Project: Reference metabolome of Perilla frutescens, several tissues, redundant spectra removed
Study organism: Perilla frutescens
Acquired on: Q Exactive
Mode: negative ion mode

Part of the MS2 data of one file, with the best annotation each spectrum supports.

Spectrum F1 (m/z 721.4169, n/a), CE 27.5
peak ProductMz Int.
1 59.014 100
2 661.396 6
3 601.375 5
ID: C39H61O12-; most likely C39H62O12 as [M-H]-. No structure assigned. (p = 0.95).
Fragment ions: m/z 59.014 C2H3O2-; m/z 601.375 C35H53O8-; m/z 661.396 C37H57O10- (loss of C2H4O2)

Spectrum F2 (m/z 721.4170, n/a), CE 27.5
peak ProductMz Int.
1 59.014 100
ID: C39H61O12-; most likely C39H62O12 as [M-H]-. No structure assigned. (p = 0.95).
Fragment ions: m/z 59.014 C2H3O2-

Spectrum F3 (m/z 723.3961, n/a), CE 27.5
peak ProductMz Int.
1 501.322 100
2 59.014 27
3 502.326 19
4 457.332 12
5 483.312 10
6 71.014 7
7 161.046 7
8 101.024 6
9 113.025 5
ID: C38H59O13-; most likely C36H56O11 as [M+CH3COO]-. No structure assigned. (p = 0.95).
Fragment ions: m/z 59.014 C2H3O2-; m/z 71.014 C3H3O2-; m/z 101.024 C4H5O3-; m/z 113.025 C5H5O3-; m/z 161.046 C6H9O5-; m/z 457.332 C29H45O4-; m/z 483.312 C30H43O5-; m/z 501.322 C30H45O6-

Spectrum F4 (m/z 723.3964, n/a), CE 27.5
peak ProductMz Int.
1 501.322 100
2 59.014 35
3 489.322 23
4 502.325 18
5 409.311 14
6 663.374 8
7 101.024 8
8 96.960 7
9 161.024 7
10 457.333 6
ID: C38H59O13-; most likely C36H56O11 as [M+CH3COO]-. No structure assigned. (p = 0.90).
Fragment ions: m/z 59.014 C2H3O2-; m/z 101.024 C4H5O3-; m/z 161.024 C9H5O3-; m/z 409.311 C28H41O2-; m/z 457.333 C29H45O4-; m/z 489.322 C29H45O6-; m/z 501.322 C30H45O6-

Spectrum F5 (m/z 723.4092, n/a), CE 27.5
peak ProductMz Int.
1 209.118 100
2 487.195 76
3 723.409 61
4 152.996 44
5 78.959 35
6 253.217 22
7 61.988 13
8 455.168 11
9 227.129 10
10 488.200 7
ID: The ion is C35H64O13P-. Likely class: Glycerophospholipids. (p = 0.97).
Fragment ions: m/z 78.959 O3P-; m/z 152.996 C3H6O5P-; m/z 209.118 C12H17O3-; m/z 227.129 C12H19O4-; m/z 253.217 C16H29O2-; m/z 487.195 C19H36O12P-; m/z 723.409 C35H64O13P- (precursor)

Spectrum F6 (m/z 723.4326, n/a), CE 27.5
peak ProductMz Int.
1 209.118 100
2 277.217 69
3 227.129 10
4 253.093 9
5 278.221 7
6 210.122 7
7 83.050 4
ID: Formula only (level 4): ion C39H63O12-; adduct uncertain.
Fragment ions: m/z 83.050 C5H7O-; m/z 209.118 C12H17O3-; m/z 227.129 C12H19O4-; m/z 253.093 C9H17O8-; m/z 277.217 C18H29O2-

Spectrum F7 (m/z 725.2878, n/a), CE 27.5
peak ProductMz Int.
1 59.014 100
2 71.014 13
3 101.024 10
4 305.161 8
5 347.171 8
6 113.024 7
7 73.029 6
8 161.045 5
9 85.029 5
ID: Tentative composition C31H49O19-. (p = 0.68).
Fragment ions: m/z 59.014 C2H3O2-; m/z 71.014 C3H3O2-; m/z 73.029 C3H5O2-; m/z 85.029 C4H5O2-; m/z 101.024 C4H5O3-; m/z 113.024 C5H5O3-; m/z 161.045 C6H9O5-; m/z 305.161 C14H25O7-; m/z 347.171 C16H27O8-

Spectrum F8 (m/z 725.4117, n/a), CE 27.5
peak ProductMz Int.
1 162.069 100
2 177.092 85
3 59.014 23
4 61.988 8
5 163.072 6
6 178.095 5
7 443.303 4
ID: No annotation.

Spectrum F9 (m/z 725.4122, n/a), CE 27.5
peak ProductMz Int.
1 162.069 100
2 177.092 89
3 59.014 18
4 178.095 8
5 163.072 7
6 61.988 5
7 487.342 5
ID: No confident match or formula.

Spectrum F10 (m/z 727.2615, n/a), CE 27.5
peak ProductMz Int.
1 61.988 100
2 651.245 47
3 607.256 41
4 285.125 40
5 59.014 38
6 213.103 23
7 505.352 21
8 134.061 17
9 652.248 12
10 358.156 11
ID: The ion is C38H39N4O11-. (p = 0.94).
Fragment ions: m/z 59.014 C2H3O2-; m/z 134.061 C8H8NO-; m/z 213.103 C13H13N2O-; m/z 285.125 C16H17N2O3-

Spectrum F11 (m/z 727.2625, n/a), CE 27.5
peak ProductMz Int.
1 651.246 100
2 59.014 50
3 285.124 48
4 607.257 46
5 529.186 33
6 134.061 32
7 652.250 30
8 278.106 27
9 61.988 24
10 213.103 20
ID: The ion is C38H39N4O11-. (p = 0.94).
Fragment ions: m/z 59.014 C2H3O2-; m/z 134.061 C8H8NO-; m/z 213.103 C13H13N2O-; m/z 285.124 C16H17N2O3-; m/z 529.186 C29H27N3O7-•; m/z 651.246 C36H35N4O8- (loss of C2H4O3)

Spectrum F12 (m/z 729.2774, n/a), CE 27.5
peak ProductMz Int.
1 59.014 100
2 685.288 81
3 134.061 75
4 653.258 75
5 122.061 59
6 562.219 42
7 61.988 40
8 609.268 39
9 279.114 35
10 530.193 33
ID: The ion is C38H41N4O11-. Likely class: Tetrapyrroles and derivatives. (p = 0.92).
Fragment ions: m/z 59.014 C2H3O2-; m/z 122.061 C7H8NO-; m/z 134.061 C8H8NO-; m/z 279.114 C17H15N2O2-; m/z 530.193 C29H28N3O7-; m/z 562.219 C27H34N2O11-•; m/z 685.288 C37H41N4O9- (loss of CO2)

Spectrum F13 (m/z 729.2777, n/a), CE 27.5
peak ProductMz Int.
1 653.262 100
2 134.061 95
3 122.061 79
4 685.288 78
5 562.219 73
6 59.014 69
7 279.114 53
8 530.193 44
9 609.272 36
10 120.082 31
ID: C38H41N4O11-; most likely C38H42N4O11 as [M-H]-. No structure assigned. Likely class: Tetrapyrroles and derivatives. (p = 0.92).
Fragment ions: m/z 59.014 C2H3O2-; m/z 120.082 C8H10N-; m/z 122.061 C7H8NO-; m/z 134.061 C8H8NO-; m/z 279.114 C17H15N2O2-; m/z 530.193 C26H30N2O10-•; m/z 562.219 C30H32N3O8-; m/z 653.262 C36H37N4O8- (loss of C2H4O3); m/z 685.288 C37H41N4O9- (loss of CO2)
Candidates for C38H42N4O11 [M-H]-, with the chance of each: C=CC1=C(C)C(Cc2[nH]c(C3c4[nH]c(Cc5[nH]c(C=O)c(C)c5CCOC(=O)CC(=O)O)c(C)c4C(=O)C3C(=O)OC)c(CCC(=O)O)c2C)NC1=O (in silico): 9%; COC(=O)C1C(=O)c2c([nH]c(Cc3[nH]c(C=O)c(C)c3CCOC(C)=O)c2C)C1c1[nH]c(CC2NC(=O)C(C=CC(=O)O)=C2C)c(C)c1CCC(=O)O (in silico): 4%; not listed: 87%

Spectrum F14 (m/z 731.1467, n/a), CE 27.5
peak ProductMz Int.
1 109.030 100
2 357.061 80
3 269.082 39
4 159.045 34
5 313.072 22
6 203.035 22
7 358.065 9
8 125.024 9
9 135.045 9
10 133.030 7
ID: Level 4: C33H32O19 | [M-H]-.
Fragment ions: m/z 109.030 C6H5O2-; m/z 125.024 C6H5O3-; m/z 133.030 C8H5O2-; m/z 135.045 C8H7O2-; m/z 159.045 C10H7O2-; m/z 203.035 C11H7O4-; m/z 269.082 C16H13O4-; m/z 313.072 C17H13O6-; m/z 357.061 C18H13O8-

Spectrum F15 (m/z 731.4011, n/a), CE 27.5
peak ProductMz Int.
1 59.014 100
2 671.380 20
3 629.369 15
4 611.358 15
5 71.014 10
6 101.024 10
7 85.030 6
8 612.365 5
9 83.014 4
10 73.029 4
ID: The ion is C40H59O12-. (p = 0.99).
Fragment ions: m/z 59.014 C2H3O2-; m/z 71.014 C3H3O2-; m/z 73.029 C3H5O2-; m/z 83.014 C4H3O2-; m/z 85.030 C4H5O2-; m/z 101.024 C4H5O3-; m/z 629.369 C36H53O9-; m/z 671.380 C38H55O10- (loss of C2H4O2)

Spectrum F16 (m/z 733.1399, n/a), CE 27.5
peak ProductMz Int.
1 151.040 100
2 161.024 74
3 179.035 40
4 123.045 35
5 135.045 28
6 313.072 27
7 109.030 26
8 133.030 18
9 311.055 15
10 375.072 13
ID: C36H29O17-; most likely C36H30O17 as [M-H]-. No structure assigned. (p = 0.98).
Fragment ions: m/z 109.030 C6H5O2-; m/z 123.045 C7H7O2-; m/z 133.030 C8H5O2-; m/z 135.045 C8H7O2-; m/z 151.040 C8H7O3-; m/z 161.024 C9H5O3-; m/z 179.035 C9H7O4-; m/z 313.072 C17H13O6-

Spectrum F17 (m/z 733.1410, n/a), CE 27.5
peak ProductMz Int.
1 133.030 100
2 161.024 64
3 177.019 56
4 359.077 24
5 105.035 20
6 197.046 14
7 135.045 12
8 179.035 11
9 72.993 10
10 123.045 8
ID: C36H29O17-; most likely C36H30O17 as [M-H]-. No structure assigned. (p = 0.91).
Fragment ions: m/z 72.993 C2HO3-; m/z 105.035 C7H5O-; m/z 123.045 C7H7O2-; m/z 133.030 C8H5O2-; m/z 135.045 C8H7O2-; m/z 161.024 C9H5O3-; m/z 177.019 C9H5O4-; m/z 179.035 C9H7O4-; m/z 197.046 C9H9O5-; m/z 359.077 C18H15O8-

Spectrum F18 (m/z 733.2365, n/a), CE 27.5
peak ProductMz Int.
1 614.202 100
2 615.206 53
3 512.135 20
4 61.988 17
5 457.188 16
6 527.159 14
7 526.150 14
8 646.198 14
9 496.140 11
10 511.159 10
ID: Not annotated.

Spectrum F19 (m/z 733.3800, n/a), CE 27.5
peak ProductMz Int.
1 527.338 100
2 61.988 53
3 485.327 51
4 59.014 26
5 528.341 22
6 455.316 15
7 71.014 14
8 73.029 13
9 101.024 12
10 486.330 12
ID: The ion is C39H57O13-. Likely class: Prenol lipids. (p = 0.97).
Fragment ions: m/z 59.014 C2H3O2-; m/z 71.014 C3H3O2-; m/z 73.029 C3H5O2-; m/z 101.024 C4H5O3-; m/z 485.327 C30H45O5-; m/z 527.338 C32H47O6-

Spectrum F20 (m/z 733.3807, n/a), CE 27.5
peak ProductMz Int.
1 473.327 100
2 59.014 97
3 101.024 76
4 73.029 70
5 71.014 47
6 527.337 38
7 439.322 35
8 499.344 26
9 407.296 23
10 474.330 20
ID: The ion is C39H57O13-. (p = 0.96).
Fragment ions: m/z 59.014 C2H3O2-; m/z 71.014 C3H3O2-; m/z 73.029 C3H5O2-; m/z 101.024 C4H5O3-; m/z 407.296 C28H39O2-; m/z 439.322 C29H43O3-; m/z 473.327 C29H45O5-; m/z 499.344 C31H47O5-

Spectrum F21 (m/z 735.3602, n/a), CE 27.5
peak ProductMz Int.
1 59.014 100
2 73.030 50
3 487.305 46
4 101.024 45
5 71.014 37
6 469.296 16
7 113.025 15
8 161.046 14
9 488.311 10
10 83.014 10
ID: C38H55O14-; most likely C38H56O14 as [M-H]-. No structure assigned. Likely class: Steroids and steroid derivatives. (p = 0.92).
Fragment ions: m/z 59.014 C2H3O2-; m/z 71.014 C3H3O2-; m/z 73.030 C3H5O2-; m/z 83.014 C4H3O2-; m/z 101.024 C4H5O3-; m/z 113.025 C5H5O3-; m/z 161.046 C6H9O5-

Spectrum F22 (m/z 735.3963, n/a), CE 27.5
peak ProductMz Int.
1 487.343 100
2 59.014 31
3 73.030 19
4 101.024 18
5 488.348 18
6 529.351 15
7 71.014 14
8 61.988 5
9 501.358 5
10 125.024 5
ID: C39H59O13-; most likely C39H60O13 as [M-H]-. No structure assigned. (p = 0.92).
Fragment ions: m/z 59.014 C2H3O2-; m/z 71.014 C3H3O2-; m/z 73.030 C3H5O2-; m/z 101.024 C4H5O3-; m/z 125.024 C6H5O3-; m/z 487.343 C30H47O5-

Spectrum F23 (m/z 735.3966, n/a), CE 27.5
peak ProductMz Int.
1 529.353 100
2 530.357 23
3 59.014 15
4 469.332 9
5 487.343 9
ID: Level 3: related to the [M-H]- ion of Hexopyranose, 1-O-[3-[(6-deoxyhexopyranosyl)oxy]-27-hydroxy-27,28-dioxours-12-en-28-yl]-, CC1CCC2(C(=O)OC3OC(CO)C(O)C(O)C3O)CCC3(C(=O)O)C(=CCC4C5(C)CCC(OC6OC(C)C(O)C(O)C6O)C(C)(C)C5CCC43C)C2C1C, with -C3H6O (-58.0419 Da). Ion C39H59O13-, neutral C39H60O13. The link is tentative.
Fragment ions: m/z 59.014 C2H3O2-; m/z 529.353 C32H49O6-

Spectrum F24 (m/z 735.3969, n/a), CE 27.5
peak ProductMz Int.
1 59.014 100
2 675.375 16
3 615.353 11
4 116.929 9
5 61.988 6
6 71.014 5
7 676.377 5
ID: The ion is C39H59O13-. (p = 0.95).
Fragment ions: m/z 59.014 C2H3O2-; m/z 71.014 C3H3O2-

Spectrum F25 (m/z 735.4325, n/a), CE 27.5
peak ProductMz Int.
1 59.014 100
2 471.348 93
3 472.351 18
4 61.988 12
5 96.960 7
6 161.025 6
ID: The ion is C40H63O12-. (p = 0.95).
Fragment ions: m/z 59.014 C2H3O2-; m/z 161.025 C9H5O3-; m/z 471.348 C30H47O4-

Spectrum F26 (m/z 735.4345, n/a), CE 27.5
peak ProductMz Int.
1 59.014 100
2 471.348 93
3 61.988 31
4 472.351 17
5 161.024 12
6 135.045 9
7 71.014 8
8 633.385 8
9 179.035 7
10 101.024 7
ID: The ion is C40H63O12-. Likely class: Prenol lipids. (p = 0.95).
Fragment ions: m/z 59.014 C2H3O2-; m/z 71.014 C3H3O2-; m/z 101.024 C4H5O3-; m/z 135.045 C8H7O2-; m/z 161.024 C9H5O3-; m/z 179.035 C9H7O4-; m/z 471.348 C30H47O4-

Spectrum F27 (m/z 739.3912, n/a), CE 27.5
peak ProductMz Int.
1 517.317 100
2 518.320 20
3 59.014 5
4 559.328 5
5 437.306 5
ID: C38H59O14-; most likely C36H56O12 as [M+CH3COO]-. No structure assigned. (p = 0.93).
Fragment ions: m/z 59.014 C2H3O2-; m/z 437.306 C29H41O3-; m/z 517.317 C30H45O7-; m/z 559.328 C32H47O8-

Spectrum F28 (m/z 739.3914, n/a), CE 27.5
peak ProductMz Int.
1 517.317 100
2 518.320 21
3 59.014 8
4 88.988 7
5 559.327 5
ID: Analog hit: a known compound | CC(CC(O)C(O)C(C)(C)O)C1CCC2(C)C3CCC4C(C)(C(=O)OC5OC(CO)C(O)C(O)C5O)C(O)CC(O)C45CC35CCC12C | [M+CH3COO]- | delta -4.0313 | -H4. So [M+CH3COO]- of C36H56O12. The formula is firmer than the structure.
Fragment ions: m/z 517.317 C30H45O7-

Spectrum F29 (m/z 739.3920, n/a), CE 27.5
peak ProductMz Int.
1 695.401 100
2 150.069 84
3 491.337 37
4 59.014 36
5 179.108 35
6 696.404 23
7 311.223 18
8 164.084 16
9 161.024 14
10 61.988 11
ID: The ion is C38H59O14-. Likely class: Prenol lipids. (p = 0.96).
Fragment ions: m/z 59.014 C2H3O2-; m/z 150.069 C9H10O2-•; m/z 161.024 C9H5O3-; m/z 164.084 C10H12O2-•; m/z 179.108 C11H15O2-; m/z 695.401 C37H59O12- (loss of CO2)

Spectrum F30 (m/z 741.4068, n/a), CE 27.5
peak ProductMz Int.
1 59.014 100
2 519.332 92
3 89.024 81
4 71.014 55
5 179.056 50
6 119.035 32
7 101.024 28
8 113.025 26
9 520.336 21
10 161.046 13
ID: C38H61O14-; most likely C36H58O12 as [M+CH3COO]-. No structure assigned. (p = 0.93).
Fragment ions: m/z 59.014 C2H3O2-; m/z 71.014 C3H3O2-; m/z 89.024 C3H5O3-; m/z 101.024 C4H5O3-; m/z 113.025 C5H5O3-; m/z 119.035 C4H7O4-; m/z 161.046 C6H9O5-; m/z 179.056 C6H11O6-; m/z 519.332 C30H47O7-

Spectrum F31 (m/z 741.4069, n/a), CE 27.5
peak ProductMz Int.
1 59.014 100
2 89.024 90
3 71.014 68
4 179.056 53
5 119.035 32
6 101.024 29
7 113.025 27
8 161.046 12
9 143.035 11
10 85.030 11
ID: C38H61O14-; most likely C36H58O12 as [M+CH3COO]-. No structure assigned. (p = 0.91).
Fragment ions: m/z 59.014 C2H3O2-; m/z 71.014 C3H3O2-; m/z 85.030 C4H5O2-; m/z 89.024 C3H5O3-; m/z 101.024 C4H5O3-; m/z 113.025 C5H5O3-; m/z 119.035 C4H7O4-; m/z 143.035 C6H7O4-; m/z 161.046 C6H9O5-; m/z 179.056 C6H11O6-

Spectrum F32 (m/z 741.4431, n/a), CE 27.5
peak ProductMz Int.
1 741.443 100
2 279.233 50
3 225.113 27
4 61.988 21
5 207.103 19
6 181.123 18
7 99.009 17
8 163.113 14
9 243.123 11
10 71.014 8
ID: The ion is C39H65O13-. (p = 0.96).
Fragment ions: m/z 71.014 C3H3O2-; m/z 99.009 C4H3O3-; m/z 163.113 C11H15O-; m/z 181.123 C11H17O2-; m/z 207.103 C12H15O3-; m/z 225.113 C12H17O4-; m/z 279.233 C18H31O2-; m/z 741.443 C39H65O13- (precursor)

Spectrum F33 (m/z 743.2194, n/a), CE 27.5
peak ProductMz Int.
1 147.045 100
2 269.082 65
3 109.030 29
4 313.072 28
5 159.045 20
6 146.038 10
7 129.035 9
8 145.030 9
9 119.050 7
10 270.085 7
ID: Tentative composition C36H39O17-. (p = 0.59).
Fragment ions: m/z 109.030 C6H5O2-; m/z 119.050 C8H7O-; m/z 129.035 C9H5O-; m/z 145.030 C9H5O2-; m/z 147.045 C9H7O2-; m/z 159.045 C10H7O2-; m/z 269.082 C16H13O4-; m/z 313.072 C17H13O6-

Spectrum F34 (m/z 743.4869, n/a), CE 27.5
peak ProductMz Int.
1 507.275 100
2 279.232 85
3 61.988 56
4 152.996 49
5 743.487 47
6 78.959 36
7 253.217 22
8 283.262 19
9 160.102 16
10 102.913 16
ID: Lipid: PG 16:1_18:2 (C40H73O10P, [M-H]-). Double-bond positions are not determined.
Fragment ions: m/z 78.959 O3P-; m/z 152.996 C3H6O5P-; m/z 507.275 C24H44O9P-; m/z 743.487 C40H72O10P- (precursor)

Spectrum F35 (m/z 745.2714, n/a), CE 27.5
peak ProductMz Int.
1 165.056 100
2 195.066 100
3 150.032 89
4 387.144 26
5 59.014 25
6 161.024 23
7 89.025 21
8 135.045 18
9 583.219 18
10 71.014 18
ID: C37H45O16-; most likely C37H46O16 as [M-H]-. No structure assigned. Likely class: Lignan glycosides. (p = 0.96).
Fragment ions: m/z 59.014 C2H3O2-; m/z 71.014 C3H3O2-; m/z 89.025 C3H5O3-; m/z 135.045 C8H7O2-; m/z 150.032 C8H6O3-•; m/z 161.024 C9H5O3-; m/z 165.056 C9H9O3-; m/z 195.066 C10H11O4-; m/z 583.219 C31H35O11-

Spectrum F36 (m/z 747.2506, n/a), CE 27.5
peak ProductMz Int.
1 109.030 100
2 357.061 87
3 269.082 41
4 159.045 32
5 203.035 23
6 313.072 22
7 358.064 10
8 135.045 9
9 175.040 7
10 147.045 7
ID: Formula only (level 4): C36H44O17, [M-H]-.
Fragment ions: m/z 109.030 C6H5O2-; m/z 135.045 C8H7O2-; m/z 147.045 C9H7O2-; m/z 159.045 C10H7O2-; m/z 175.040 C10H7O3-; m/z 203.035 C11H7O4-; m/z 269.082 C16H13O4-; m/z 313.072 C17H13O6-; m/z 357.061 C18H13O8-

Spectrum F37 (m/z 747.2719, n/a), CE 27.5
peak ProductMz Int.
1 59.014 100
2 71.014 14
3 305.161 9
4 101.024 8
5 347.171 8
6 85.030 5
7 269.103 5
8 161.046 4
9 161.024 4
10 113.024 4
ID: Tentative composition C33H47O19-. (p = 0.65).
Fragment ions: m/z 59.014 C2H3O2-; m/z 71.014 C3H3O2-; m/z 85.030 C4H5O2-; m/z 101.024 C4H5O3-; m/z 113.024 C5H5O3-; m/z 161.024 C9H5O3-; m/z 161.046 C6H9O5-; m/z 269.103 C13H17O6-; m/z 305.161 C14H25O7-; m/z 347.171 C16H27O8-

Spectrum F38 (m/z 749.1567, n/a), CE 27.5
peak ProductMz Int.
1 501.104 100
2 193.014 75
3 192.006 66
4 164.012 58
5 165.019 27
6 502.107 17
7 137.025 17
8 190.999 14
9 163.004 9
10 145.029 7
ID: C33H33O20-; most likely C33H34O20 as [M-H]-. No structure assigned. (p = 0.97).
Fragment ions: m/z 137.025 C7H5O3-; m/z 145.029 C9H5O2-; m/z 165.019 C8H5O4-; m/z 193.014 C9H5O5-; m/z 501.104 C24H21O12-
